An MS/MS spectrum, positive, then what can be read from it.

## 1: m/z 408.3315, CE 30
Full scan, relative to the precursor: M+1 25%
**> 30 %** 101.060 [C5H9O2+]
**5–30 %** 57.034 [C3H5O+], 57.071 [C4H9+], 71.086 [C5H11+], 85.101 [C6H13+], 89.060, 145.086 [C7H13O3+], 233.138, 408.332 [C21H46NO6+ precursor]
**≤ 5 %** 251.149 [C11H23O6+]
Likely formula C21H42O6 ([M+NH4]+, ion C21H46NO6+). tR 14.0 min.

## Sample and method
Mass spectrometer: Thermo Scientific Q Exactive Plus
MassIVE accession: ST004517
